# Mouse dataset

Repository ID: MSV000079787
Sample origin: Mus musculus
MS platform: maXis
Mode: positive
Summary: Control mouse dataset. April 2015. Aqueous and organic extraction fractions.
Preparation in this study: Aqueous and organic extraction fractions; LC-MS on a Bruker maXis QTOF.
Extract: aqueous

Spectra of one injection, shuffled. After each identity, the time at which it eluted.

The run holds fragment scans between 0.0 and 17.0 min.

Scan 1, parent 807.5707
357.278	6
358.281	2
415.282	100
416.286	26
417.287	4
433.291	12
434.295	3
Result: Composition C48H80NaO8+; not identified further. Class: Steroids and steroid derivatives. Estimated probability 1.00. It comes off at 7.94 min.

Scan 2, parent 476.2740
120.963	5
136.931	7
145.996	6
164.010	6
176.990	4
192.956	6
195.003	25	C3H9NaO6P+
210.967	5
313.275	40	C19H37O3+
314.279	9
353.267	6	C19H38NaO4+
354.266	4
415.223	20	C19H37NaO6P+
416.222	7
431.193	8
433.232	100	C19H39NaO7P+
434.235	28
435.237	7
449.196	10
450.213	5
467.211	7
476.273	5	C21H44NNaO7P+ precursor
Result: Tentative: LPE 16:0 (C21H44NO7P, [M+Na]+). The spectrum gives chain length, not branching or attachment site. (lysophosphatidylethanolamine). It comes off at 8.65 min.

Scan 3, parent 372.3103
97.100	3	C7H13+
123.116	4	C9H15+
144.102	23	C7H14NO2+
145.100	5	C11H13+
158.995	4
165.003	3
193.197	3
203.180	4	C15H23+
211.204	16	C14H27O+
212.211	5
213.160	6
229.213	4
247.931	4
251.058	4
311.947	3
313.236	27	C18H33O4+
314.241	6
331.952	3
337.202	3
353.216	3
355.260	3
372.310	100	C21H42NO4+ precursor
Result: Composition C21H42NO4+; not identified further. Class: Fatty Acyls. Estimated probability 0.96. It comes off at 8.36 min.

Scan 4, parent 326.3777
163.149	1
184.206	4	C12H26N+
186.221	28	C12H28N+
187.225	3
188.226	1
286.101	1
326.379	100	C22H48N+ precursor
Result: [M]+ of C22H48N: Didecyl-dimethylammonium, CCCCCCCCCC[N+](C)(C)CCCCCCCCCC, or an isomer much like it. Class: Organonitrogen compounds. Estimated probability 0.96. It comes off at 10.17 min.
Ranked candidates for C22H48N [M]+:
Didecyl-dimethylammonium, CCCCCCCCCC[N+](C)(C)CCCCCCCCCC 0.96
other 0.04

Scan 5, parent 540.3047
94.030	7	C5H4NO+
104.105	35	C5H14NO+
125.003	10
146.982	22	C2H5NaO4P+
148.004	9
163.016	7
184.073	100
186.071	7
192.953	7	C4H2O7P+
308.156	7
316.057	7	C10H16NNaO7P+
335.256	16
336.264	9
341.933	7
370.114	7
437.205	8	C21H35NaO6P+
469.698	7
481.231	91	C23H39NaO7P+
482.232	33
483.234	11
538.270	10
540.308	7	C26H48NNaO7P+ precursor
Result: Composition C26H48NNaO7P+; not identified further. Class: Glycerophospholipids. Estimated probability 0.99. It comes off at 8.12 min.

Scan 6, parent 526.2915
95.087	4
105.070	6	C8H9+
107.086	6	C8H11+
109.102	4
119.085	7	C9H11+
120.968	4	C2H2O4P+
131.083	12
133.103	8
145.100	13	C11H13+
149.095	4
157.102	5
161.130	5
164.009	4
184.071	9	C5H15NO4P+
185.078	4
343.191	4	C21H27O4+
354.279	7
361.271	4	C23H37O3+
385.272	100	C25H37O3+
386.276	19
387.279	6
481.233	7	C25H38O7P+
Result: Composition C27H45NO7P+; not identified further. Class: Glycerophospholipids. Estimated probability 1.00. It comes off at 8.41 min.

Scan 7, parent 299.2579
93.069	37	C7H9+
95.085	44	C7H11+
97.102	46	C7H13+
105.069	71	C8H9+
107.086	57	C8H11+
109.101	80	C8H13+
111.115	36	C8H15+
119.086	42	C9H11+
121.102	43	C9H13+
123.116	60	C9H15+
133.101	100	C10H13+
135.115	47	C10H15+
147.117	63	C11H15+
149.131	50	C11H17+
151.112	41	C10H15O+
161.131	42	C12H17+
163.147	66	C12H19+
165.127	43
175.147	50
181.159	30	C12H21O+
189.163	31
245.224	37	C18H29+
Result: Composition C18H35O3+; not identified further. Estimated probability 1.00. It comes off at 9.15 min.

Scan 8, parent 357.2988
93.069	18	C7H9+
95.086	44	C7H11+
97.100	17	C7H13+
109.100	37	C8H13+
111.077	14
111.117	19	C8H15+
121.100	91	C9H13+
122.103	12
123.116	28	C9H15+
135.116	74	C10H15+
139.112	26	C9H15O+
149.132	45	C11H17+
151.145	15
163.147	28	C12H19+
177.163	14	C13H21+
191.177	16
247.240	100	C18H31+
248.245	12
265.253	86	C18H33O+
266.254	13
339.288	73	C21H39O3+
340.290	15
Result: C21H40O4, [M+H]+: MG 18:1 or an isomer (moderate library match). Belongs to monoacylglycerol. It comes off at 10.75 min.

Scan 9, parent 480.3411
98.984	4	H4O4P+
104.107	61	C5H14NO+
105.110	3
121.102	2
125.000	54	C2H6O4P+
135.117	2
155.011	5	C3H8O5P+
166.063	21	C5H13NO3P+
173.022	2
181.026	40
182.029	3
184.074	100
185.076	9
240.099	39
241.103	3
265.253	2
266.285	2
308.294	10	C20H38NO+
339.289	54	C21H39O3+
340.293	10
341.294	2
480.343	98	C24H51NO6P+ precursor
Result: C24H51NO6P+; most likely C24H50NO6P as [M+H]+. No structure assigned. Class: Glycerophospholipids. Estimated probability 0.97. It comes off at 8.93 min.

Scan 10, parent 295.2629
91.053	30	C7H7+
93.069	37	C7H9+
95.086	65	C7H11+
97.099	30	C7H13+
105.070	74	C8H9+
107.086	41	C8H11+
109.101	100	C8H13+
119.085	51	C9H11+
121.100	30	C9H13+
123.080	25	C8H11O+
133.101	73	C10H13+
135.115	47	C10H15+
137.127	37
147.117	67	C11H15+
149.131	57	C11H17+
161.132	58	C12H17+
163.145	33
175.145	41
179.143	24	C12H19O+
189.164	26
245.225	66	C18H29+
263.236	30	C18H31O+
Result: Composition C19H35O2+; not identified further. Estimated probability 0.97. It comes off at 10.48 min.

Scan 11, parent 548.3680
104.106	26	C5H14NO+
105.107	3
109.105	3
125.003	8
163.983	3
166.069	4
184.073	100	C5H15NO4P+
185.077	9
223.137	3
227.064	3
288.067	3
356.226	3
365.301	5	C23H41O3+
383.196	3
459.224	4
492.121	4
494.256	3
502.256	4
505.295	5
530.370	7
531.367	4
548.370	26	C28H55NO7P+ precursor
Result: Level 3: LPC 20:2 | C28H54NO7P | [M+H]+. Double-bond position and branching are not determined. It comes off at 9.20 min.

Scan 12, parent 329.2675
93.070	23	C7H9+
95.084	20	C7H11+
97.067	19
97.101	18	C7H13+
107.086	37	C8H11+
109.100	26	C8H13+
111.078	16
111.117	12	C8H15+
121.100	64	C9H13+
125.098	12
135.116	100	C10H15+
136.118	11
137.133	24	C10H17+
141.126	11	C9H17O+
149.133	40	C11H17+
153.132	11
163.147	20	C12H19+
177.158	14
219.211	67	C16H27+
220.216	13
237.222	52	C16H29O+
311.260	33
Result: C19H37O4+; most likely C19H36O4 as [M+H]+. No structure assigned. Class: Glycerolipids. Estimated probability 0.95. It comes off at 9.83 min.

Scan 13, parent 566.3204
125.000	6
146.981	20	C2H5NaO4P+
184.073	100
185.076	3
203.180	2
240.096	3
361.271	7
383.254	5
507.247	18	C25H41NaO7P+
508.250	5
566.321	6
Result: Composition C28H50NNaO7P+; not identified further. Class: Glycerophospholipids. Estimated probability 1.00. It comes off at 8.43 min.

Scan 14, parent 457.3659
95.085	45	C7H11+
107.086	45	C8H11+
109.101	50	C8H13+
121.101	71	C9H13+
133.102	75	C10H13+
135.115	79	C10H15+
145.102	44	C11H13+
147.116	48	C11H15+
149.132	100	C11H17+
159.118	52	C12H15+
161.132	63	C12H17+
163.146	47	C12H19+
173.134	46
175.147	57	C13H19+
177.161	95
187.147	38	C14H19+
189.164	67	C14H21+
201.164	82	C15H21+
219.173	41	C15H23O+
245.190	46	C17H25O+
255.205	39
263.200	40	C17H27O2+
Result: Composition C30H49O3+; not identified further. Estimated probability 0.99. It comes off at 8.26 min.
